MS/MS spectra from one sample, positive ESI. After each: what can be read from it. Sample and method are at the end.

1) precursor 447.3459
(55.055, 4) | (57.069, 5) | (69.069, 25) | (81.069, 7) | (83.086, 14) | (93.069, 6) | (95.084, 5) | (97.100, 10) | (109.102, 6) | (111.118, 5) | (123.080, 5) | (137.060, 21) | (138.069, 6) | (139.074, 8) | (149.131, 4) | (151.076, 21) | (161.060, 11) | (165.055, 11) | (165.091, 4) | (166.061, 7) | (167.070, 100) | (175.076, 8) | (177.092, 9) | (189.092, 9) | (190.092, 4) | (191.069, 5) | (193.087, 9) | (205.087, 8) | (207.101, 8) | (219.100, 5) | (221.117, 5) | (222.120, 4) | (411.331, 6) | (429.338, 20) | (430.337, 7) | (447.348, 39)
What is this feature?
Ion formula C28H47O4+; adduct and structure open. It comes off at 1569 s.
Peak assignments: 55.055: C4H7+ | 69.069: C5H9+ | 81.069: C6H9+ | 83.086: C6H11+ | 93.069: C7H9+ | 123.080: C8H11O+ | 137.060: C8H9O2+ | 151.076: C9H11O2+ | 161.060: C10H9O2+ | 165.055: C9H9O3+ | 165.091: C10H13O2+ | 167.070: C9H11O3+ | 175.076: C11H11O2+ | 191.069: C11H11O3+ | 207.101: C12H15O3+ | 219.100: C13H15O3+ | 221.117: C13H17O3+ | 447.348: C28H47O4+ precursor

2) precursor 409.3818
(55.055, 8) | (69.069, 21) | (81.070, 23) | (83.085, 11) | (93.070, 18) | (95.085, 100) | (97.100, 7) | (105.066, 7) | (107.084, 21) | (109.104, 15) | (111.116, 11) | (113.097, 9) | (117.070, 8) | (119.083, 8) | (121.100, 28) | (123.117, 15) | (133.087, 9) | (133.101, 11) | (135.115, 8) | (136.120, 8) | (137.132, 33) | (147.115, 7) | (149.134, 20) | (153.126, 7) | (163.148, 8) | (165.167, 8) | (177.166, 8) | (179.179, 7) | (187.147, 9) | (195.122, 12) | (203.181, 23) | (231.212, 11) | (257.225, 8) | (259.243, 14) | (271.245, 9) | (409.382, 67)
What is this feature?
Ion formula C30H49+; adduct and structure open. It comes off at 1569 s.
Peak assignments: 55.055: C4H7+ | 69.069: C5H9+ | 81.070: C6H9+ | 83.085: C6H11+ | 93.070: C7H9+ | 95.085: C7H11+ | 111.116: C8H15+ | 117.070: C9H9+ | 121.100: C9H13+ | 123.117: C9H15+ | 133.101: C10H13+ | 137.132: C10H17+ | 163.148: C12H19+ | 179.179: C13H23+ | 187.147: C14H19+ | 231.212: C17H27+ | 257.225: C19H29+ | 409.382: C30H49+ precursor

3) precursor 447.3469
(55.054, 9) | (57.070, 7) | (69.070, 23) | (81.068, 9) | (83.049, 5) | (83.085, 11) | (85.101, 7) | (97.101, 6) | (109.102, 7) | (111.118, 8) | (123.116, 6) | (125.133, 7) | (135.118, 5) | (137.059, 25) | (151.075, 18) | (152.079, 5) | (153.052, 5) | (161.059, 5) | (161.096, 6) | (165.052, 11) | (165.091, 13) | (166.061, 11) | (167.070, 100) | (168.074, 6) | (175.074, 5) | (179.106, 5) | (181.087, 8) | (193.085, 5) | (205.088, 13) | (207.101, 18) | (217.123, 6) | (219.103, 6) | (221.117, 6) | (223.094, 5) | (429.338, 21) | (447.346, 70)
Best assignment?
Ion formula C28H47O4+; adduct and structure open. It comes off at 1570 s.
Peak assignments: 55.054: C4H7+ | 57.070: C4H9+ | 69.070: C5H9+ | 83.049: C5H7O+ | 83.085: C6H11+ | 85.101: C6H13+ | 97.101: C7H13+ | 123.116: C9H15+ | 125.133: C9H17+ | 137.059: C8H9O2+ | 151.075: C9H11O2+ | 161.059: C10H9O2+ | 161.096: C11H13O+ | 165.091: C10H13O2+ | 166.061: C9H10O3+• | 167.070: C9H11O3+ | 179.106: C11H15O2+ | 193.085: C11H13O3+ | 207.101: C12H15O3+ | 217.123: C14H17O2+ | 221.117: C13H17O3+ | 429.338: C28H45O3+ | 447.346: C28H47O4+ precursor

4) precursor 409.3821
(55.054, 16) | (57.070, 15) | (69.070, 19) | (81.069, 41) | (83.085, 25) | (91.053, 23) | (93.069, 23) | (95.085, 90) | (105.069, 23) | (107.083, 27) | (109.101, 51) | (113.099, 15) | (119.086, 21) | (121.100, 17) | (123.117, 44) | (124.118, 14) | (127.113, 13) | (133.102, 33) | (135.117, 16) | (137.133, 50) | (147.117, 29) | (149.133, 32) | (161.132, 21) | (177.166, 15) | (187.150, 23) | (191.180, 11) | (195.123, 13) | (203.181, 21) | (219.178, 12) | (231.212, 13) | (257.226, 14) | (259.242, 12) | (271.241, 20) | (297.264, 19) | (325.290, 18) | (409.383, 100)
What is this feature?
Ion formula C30H49+; adduct and structure open. It comes off at 1570 s.
Peak assignments: 55.054: C4H7+ | 57.070: C4H9+ | 69.070: C5H9+ | 81.069: C6H9+ | 83.085: C6H11+ | 91.053: C7H7+ | 93.069: C7H9+ | 95.085: C7H11+ | 105.069: C8H9+ | 109.101: C8H13+ | 119.086: C9H11+ | 121.100: C9H13+ | 123.117: C9H15+ | 133.102: C10H13+ | 135.117: C10H15+ | 137.133: C10H17+ | 147.117: C11H15+ | 149.133: C11H17+ | 161.132: C12H17+ | 191.180: C14H23+ | 257.226: C19H29+ | 259.242: C19H31+ | 271.241: C20H31+ | 325.290: C24H37+ | 409.383: C30H49+ precursor

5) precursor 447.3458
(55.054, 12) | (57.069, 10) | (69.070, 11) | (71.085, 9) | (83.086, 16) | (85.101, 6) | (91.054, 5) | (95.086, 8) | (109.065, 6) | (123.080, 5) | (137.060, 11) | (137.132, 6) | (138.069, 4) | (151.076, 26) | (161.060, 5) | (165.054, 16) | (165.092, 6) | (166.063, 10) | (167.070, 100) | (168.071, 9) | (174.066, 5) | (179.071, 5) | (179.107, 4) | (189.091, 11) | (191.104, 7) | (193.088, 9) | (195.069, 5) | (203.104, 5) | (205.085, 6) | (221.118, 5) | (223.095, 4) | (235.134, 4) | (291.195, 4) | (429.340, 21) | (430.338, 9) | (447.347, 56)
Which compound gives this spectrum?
Ion formula C28H47O4+; adduct and structure open. It comes off at 1570 s.
Peak assignments: 55.054: C4H7+ | 57.069: C4H9+ | 69.070: C5H9+ | 71.085: C5H11+ | 83.086: C6H11+ | 85.101: C6H13+ | 91.054: C7H7+ | 95.086: C7H11+ | 109.065: C7H9O+ | 123.080: C8H11O+ | 137.060: C8H9O2+ | 137.132: C10H17+ | 161.060: C10H9O2+ | 165.054: C9H9O3+ | 167.070: C9H11O3+ | 179.071: C10H11O3+ | 179.107: C11H15O2+ | 189.091: C12H13O2+ | 205.085: C12H13O3+ | 221.118: C13H17O3+ | 223.095: C12H15O4+ | 291.195: C18H27O3+ | 447.347: C28H47O4+ precursor

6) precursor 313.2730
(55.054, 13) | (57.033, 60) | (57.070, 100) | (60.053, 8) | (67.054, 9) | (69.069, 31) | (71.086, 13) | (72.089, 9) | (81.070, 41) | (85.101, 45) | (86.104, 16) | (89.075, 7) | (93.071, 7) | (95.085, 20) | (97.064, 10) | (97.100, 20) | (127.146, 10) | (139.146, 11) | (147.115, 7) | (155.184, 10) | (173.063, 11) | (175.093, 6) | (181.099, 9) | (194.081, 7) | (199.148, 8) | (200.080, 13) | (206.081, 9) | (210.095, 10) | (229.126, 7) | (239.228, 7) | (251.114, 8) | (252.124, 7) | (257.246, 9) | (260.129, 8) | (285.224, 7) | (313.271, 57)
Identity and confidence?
Ion formula C19H37O3+; adduct and structure open. It comes off at 1571 s.
Peak assignments: 55.054: C4H7+ | 57.033: C3H5O+ | 57.070: C4H9+ | 67.054: C5H7+ | 69.069: C5H9+ | 71.086: C5H11+ | 81.070: C6H9+ | 85.101: C6H13+ | 95.085: C7H11+ | 97.064: C6H9O+ | 97.100: C7H13+ | 257.246: C16H33O2+ | 313.271: C19H37O3+ precursor

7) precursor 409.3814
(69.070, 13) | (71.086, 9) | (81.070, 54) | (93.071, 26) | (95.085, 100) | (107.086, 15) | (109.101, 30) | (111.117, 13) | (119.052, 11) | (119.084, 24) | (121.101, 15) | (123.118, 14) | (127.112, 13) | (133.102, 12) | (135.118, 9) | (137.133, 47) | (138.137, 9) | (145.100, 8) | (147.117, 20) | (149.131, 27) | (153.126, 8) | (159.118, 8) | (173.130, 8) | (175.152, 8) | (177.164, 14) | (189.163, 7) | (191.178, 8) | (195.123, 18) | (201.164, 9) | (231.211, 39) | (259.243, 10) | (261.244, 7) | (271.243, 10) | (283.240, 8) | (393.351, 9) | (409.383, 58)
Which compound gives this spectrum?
Ion formula C30H49+; adduct and structure open. It comes off at 1571 s.
Peak assignments: 69.070: C5H9+ | 71.086: C5H11+ | 81.070: C6H9+ | 95.085: C7H11+ | 107.086: C8H11+ | 109.101: C8H13+ | 111.117: C8H15+ | 121.101: C9H13+ | 137.133: C10H17+ | 145.100: C11H13+ | 147.117: C11H15+ | 177.164: C13H21+ | 189.163: C14H21+ | 191.178: C14H23+ | 201.164: C15H21+ | 231.211: C17H27+ | 259.243: C19H31+ | 271.243: C20H31+ | 283.240: C21H31+ | 393.351: C29H45+ | 409.383: C30H49+ precursor

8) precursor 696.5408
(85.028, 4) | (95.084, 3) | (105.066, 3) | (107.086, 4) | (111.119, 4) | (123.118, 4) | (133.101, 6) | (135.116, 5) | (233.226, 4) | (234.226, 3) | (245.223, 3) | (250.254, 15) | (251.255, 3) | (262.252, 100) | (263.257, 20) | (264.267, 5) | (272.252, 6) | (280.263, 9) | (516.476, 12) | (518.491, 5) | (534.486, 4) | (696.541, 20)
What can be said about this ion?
Likely formula C40H73NO8 ([M+H]+, ion C40H74NO8+). It comes off at 1572 s.
Peak assignments: 85.028: C4H5O2+ | 107.086: C8H11+ | 133.101: C10H13+ | 135.116: C10H15+ | 250.254: C17H32N+ | 262.252: C18H32N+ | 264.267: C18H34N+ | 280.263: C18H34NO+ | 516.476: C34H62NO2+ | 518.491: C34H64NO2+ | 534.486: C34H64NO3+ | 696.541: C40H74NO8+ precursor

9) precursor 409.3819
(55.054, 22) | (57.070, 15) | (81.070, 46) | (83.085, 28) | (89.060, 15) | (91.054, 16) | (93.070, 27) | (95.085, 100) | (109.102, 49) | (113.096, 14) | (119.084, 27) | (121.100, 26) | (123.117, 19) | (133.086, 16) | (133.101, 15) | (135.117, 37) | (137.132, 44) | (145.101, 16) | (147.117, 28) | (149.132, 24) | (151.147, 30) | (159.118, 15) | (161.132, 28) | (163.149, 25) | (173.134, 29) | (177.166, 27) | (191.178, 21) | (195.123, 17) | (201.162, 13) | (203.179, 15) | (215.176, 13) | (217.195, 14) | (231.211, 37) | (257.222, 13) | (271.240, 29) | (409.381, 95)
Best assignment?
Ion formula C30H49+; adduct and structure open. It comes off at 1572 s.
Peak assignments: 55.054: C4H7+ | 57.070: C4H9+ | 81.070: C6H9+ | 83.085: C6H11+ | 91.054: C7H7+ | 93.070: C7H9+ | 95.085: C7H11+ | 119.084: C9H11+ | 123.117: C9H15+ | 133.101: C10H13+ | 135.117: C10H15+ | 137.132: C10H17+ | 145.101: C11H13+ | 147.117: C11H15+ | 149.132: C11H17+ | 161.132: C12H17+ | 191.178: C14H23+ | 203.179: C15H23+ | 217.195: C16H25+ | 231.211: C17H27+ | 271.240: C20H31+ | 409.381: C30H49+ precursor

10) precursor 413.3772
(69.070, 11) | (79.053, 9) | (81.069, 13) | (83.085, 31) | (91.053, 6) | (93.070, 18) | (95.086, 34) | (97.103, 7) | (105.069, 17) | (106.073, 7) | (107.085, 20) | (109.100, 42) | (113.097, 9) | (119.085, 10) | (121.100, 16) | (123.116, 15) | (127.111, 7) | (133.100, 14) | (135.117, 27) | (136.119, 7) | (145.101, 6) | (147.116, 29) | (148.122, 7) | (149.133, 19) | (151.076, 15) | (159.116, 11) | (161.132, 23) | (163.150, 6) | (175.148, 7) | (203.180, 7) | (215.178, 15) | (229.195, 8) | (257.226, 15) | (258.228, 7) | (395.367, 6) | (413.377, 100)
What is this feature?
Ion formula C29H49O+; adduct and structure open. It comes off at 1579 s.
Peak assignments: 69.070: C5H9+ | 79.053: C6H7+ | 81.069: C6H9+ | 83.085: C6H11+ | 93.070: C7H9+ | 95.086: C7H11+ | 105.069: C8H9+ | 107.085: C8H11+ | 109.100: C8H13+ | 119.085: C9H11+ | 121.100: C9H13+ | 123.116: C9H15+ | 127.111: C8H15O+ | 135.117: C10H15+ | 145.101: C11H13+ | 147.116: C11H15+ | 149.133: C11H17+ | 159.116: C12H15+ | 161.132: C12H17+ | 175.148: C13H19+ | 215.178: C16H23+ | 229.195: C17H25+ | 257.226: C19H29+ | 395.367: C29H47+ | 413.377: C29H49O+ precursor

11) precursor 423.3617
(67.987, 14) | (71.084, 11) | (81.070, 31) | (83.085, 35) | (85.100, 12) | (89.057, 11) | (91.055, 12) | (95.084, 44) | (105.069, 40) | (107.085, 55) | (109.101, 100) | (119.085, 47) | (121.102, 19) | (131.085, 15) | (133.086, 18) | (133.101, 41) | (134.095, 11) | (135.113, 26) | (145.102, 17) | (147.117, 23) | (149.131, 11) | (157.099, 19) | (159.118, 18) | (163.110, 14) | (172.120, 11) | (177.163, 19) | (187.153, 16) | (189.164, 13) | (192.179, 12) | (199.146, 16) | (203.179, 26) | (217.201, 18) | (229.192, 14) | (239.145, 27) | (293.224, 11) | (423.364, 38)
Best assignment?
Ion formula C30H47O+; adduct and structure open. It comes off at 1580 s.
Peak assignments: 71.084: C5H11+ | 81.070: C6H9+ | 83.085: C6H11+ | 105.069: C8H9+ | 107.085: C8H11+ | 109.101: C8H13+ | 119.085: C9H11+ | 131.085: C10H11+ | 133.101: C10H13+ | 147.117: C11H15+ | 177.163: C13H21+ | 189.164: C14H21+ | 203.179: C15H23+ | 423.364: C30H47O+ precursor

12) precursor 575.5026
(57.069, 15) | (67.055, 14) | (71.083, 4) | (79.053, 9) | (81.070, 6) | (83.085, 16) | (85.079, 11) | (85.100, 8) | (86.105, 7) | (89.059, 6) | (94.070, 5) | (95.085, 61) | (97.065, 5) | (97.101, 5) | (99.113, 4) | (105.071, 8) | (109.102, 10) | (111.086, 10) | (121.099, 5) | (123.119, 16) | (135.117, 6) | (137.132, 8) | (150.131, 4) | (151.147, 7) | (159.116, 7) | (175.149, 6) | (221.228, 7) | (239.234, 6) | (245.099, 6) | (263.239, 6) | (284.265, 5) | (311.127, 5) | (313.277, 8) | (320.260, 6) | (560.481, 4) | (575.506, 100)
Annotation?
Ion formula C37H67O4+; adduct and structure open. It comes off at 1581 s.
Peak assignments: 57.069: C4H9+ | 67.055: C5H7+ | 79.053: C6H7+ | 81.070: C6H9+ | 83.085: C6H11+ | 95.085: C7H11+ | 97.065: C6H9O+ | 97.101: C7H13+ | 135.117: C10H15+ | 137.132: C10H17+ | 151.147: C11H19+ | 159.116: C12H15+ | 175.149: C13H19+ | 575.506: C37H67O4+ precursor

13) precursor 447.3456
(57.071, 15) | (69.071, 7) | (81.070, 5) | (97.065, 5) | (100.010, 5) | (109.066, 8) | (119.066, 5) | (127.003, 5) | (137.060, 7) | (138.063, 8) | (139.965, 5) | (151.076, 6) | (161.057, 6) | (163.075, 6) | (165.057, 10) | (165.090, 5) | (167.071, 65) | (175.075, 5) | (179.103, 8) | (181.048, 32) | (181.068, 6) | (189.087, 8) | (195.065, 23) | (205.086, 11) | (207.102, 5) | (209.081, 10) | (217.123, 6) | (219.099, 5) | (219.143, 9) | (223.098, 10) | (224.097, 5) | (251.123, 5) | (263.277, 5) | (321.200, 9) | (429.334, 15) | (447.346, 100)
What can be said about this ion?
Ion formula C28H47O4+; adduct and structure open. It comes off at 1582 s.
Peak assignments: 57.071: C4H9+ | 81.070: C6H9+ | 97.065: C6H9O+ | 127.003: C5H3O4+ | 137.060: C8H9O2+ | 163.075: C10H11O2+ | 165.090: C10H13O2+ | 167.071: C9H11O3+ | 175.075: C11H11O2+ | 181.048: C9H9O4+ | 195.065: C10H11O4+ | 205.086: C12H13O3+ | 207.102: C12H15O3+ | 209.081: C11H13O4+ | 429.334: C28H45O3+ | 447.346: C28H47O4+ precursor
Structure candidates for C28H46O4 [M+H]+, most likely first: Cc1c(O)cc2c(c1C(=O)O)OC(C)(CCCC(C)CCCC(C)CCCC(C)C)CC2, p=0.31 | not listed, p=0.69

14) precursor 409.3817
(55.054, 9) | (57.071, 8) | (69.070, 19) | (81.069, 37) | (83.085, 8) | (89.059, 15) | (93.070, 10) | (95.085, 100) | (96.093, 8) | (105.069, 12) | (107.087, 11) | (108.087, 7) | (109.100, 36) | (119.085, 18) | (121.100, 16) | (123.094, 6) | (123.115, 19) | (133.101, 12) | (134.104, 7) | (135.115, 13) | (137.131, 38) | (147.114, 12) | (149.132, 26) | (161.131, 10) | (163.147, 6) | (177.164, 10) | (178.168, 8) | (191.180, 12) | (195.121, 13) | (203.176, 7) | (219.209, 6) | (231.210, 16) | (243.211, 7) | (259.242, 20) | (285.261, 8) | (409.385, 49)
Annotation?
Ion formula C30H49+; adduct and structure open. It comes off at 1583 s.
Peak assignments: 55.054: C4H7+ | 69.070: C5H9+ | 81.069: C6H9+ | 83.085: C6H11+ | 93.070: C7H9+ | 95.085: C7H11+ | 105.069: C8H9+ | 109.100: C8H13+ | 119.085: C9H11+ | 121.100: C9H13+ | 133.101: C10H13+ | 137.131: C10H17+ | 149.132: C11H17+ | 163.147: C12H19+ | 177.164: C13H21+ | 191.180: C14H23+ | 219.209: C16H27+ | 231.210: C17H27+ | 243.211: C18H27+ | 259.242: C19H31+ | 409.385: C30H49+ precursor

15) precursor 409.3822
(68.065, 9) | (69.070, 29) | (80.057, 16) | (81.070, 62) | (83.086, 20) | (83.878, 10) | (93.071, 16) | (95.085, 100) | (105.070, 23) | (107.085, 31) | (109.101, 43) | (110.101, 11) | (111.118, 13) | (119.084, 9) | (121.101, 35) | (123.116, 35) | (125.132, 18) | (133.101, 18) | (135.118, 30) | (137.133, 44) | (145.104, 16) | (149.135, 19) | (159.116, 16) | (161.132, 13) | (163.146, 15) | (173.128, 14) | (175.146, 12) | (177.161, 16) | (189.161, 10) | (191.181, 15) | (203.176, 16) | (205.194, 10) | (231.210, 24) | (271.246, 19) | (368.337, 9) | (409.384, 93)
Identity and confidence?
Ion formula C30H49+; adduct and structure open. It comes off at 1584 s.
Peak assignments: 69.070: C5H9+ | 81.070: C6H9+ | 83.086: C6H11+ | 95.085: C7H11+ | 105.070: C8H9+ | 107.085: C8H11+ | 109.101: C8H13+ | 111.118: C8H15+ | 119.084: C9H11+ | 121.101: C9H13+ | 123.116: C9H15+ | 125.132: C9H17+ | 133.101: C10H13+ | 137.133: C10H17+ | 159.116: C12H15+ | 161.132: C12H17+ | 205.194: C15H25+ | 231.210: C17H27+ | 409.384: C30H49+ precursor

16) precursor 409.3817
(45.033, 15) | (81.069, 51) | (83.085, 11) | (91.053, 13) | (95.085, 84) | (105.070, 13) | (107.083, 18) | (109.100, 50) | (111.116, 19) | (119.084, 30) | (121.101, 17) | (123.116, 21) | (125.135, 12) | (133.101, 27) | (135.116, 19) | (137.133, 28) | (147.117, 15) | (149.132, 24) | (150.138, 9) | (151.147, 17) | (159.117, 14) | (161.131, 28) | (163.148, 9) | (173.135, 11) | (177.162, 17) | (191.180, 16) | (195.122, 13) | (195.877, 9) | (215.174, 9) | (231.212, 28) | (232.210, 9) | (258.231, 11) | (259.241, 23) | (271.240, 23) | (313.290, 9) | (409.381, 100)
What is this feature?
Ion formula C30H49+; adduct and structure open. It comes off at 1584 s.
Peak assignments: 81.069: C6H9+ | 83.085: C6H11+ | 91.053: C7H7+ | 95.085: C7H11+ | 105.070: C8H9+ | 109.100: C8H13+ | 111.116: C8H15+ | 119.084: C9H11+ | 121.101: C9H13+ | 133.101: C10H13+ | 135.116: C10H15+ | 147.117: C11H15+ | 149.132: C11H17+ | 159.117: C12H15+ | 163.148: C12H19+ | 191.180: C14H23+ | 259.241: C19H31+ | 271.240: C20H31+ | 409.381: C30H49+ precursor

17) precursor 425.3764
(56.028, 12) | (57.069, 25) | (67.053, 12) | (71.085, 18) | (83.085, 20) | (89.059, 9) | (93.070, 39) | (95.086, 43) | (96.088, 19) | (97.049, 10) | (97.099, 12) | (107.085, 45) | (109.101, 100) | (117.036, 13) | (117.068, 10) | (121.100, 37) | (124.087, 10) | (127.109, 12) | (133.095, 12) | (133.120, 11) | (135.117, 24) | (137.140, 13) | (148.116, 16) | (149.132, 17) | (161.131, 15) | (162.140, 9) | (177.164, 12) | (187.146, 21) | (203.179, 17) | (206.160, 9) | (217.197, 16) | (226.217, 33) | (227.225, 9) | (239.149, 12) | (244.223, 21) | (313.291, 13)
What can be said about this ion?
Ion formula C30H49O+; adduct and structure open. It comes off at 1585 s.
Peak assignments: 71.085: C5H11+ | 83.085: C6H11+ | 93.070: C7H9+ | 95.086: C7H11+ | 107.085: C8H11+ | 109.101: C8H13+ | 121.100: C9H13+ | 135.117: C10H15+ | 149.132: C11H17+ | 161.131: C12H17+ | 177.164: C13H21+ | 203.179: C15H23+

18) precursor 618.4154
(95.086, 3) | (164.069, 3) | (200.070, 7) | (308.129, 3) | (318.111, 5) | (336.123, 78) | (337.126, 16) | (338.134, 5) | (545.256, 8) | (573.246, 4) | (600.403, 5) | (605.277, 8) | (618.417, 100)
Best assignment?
Unassigned. It comes off at 1587 s.

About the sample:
Organism: Nepenthes x ventrata
Mass spectrometer: Bruker Daltonics maXis series
Method: concentrated injection, positive mode
Material: leaf blade
Time: 72 h
Treatment: fed Drosophila melanogaster
Extract: polar (methanol buffer)
Study: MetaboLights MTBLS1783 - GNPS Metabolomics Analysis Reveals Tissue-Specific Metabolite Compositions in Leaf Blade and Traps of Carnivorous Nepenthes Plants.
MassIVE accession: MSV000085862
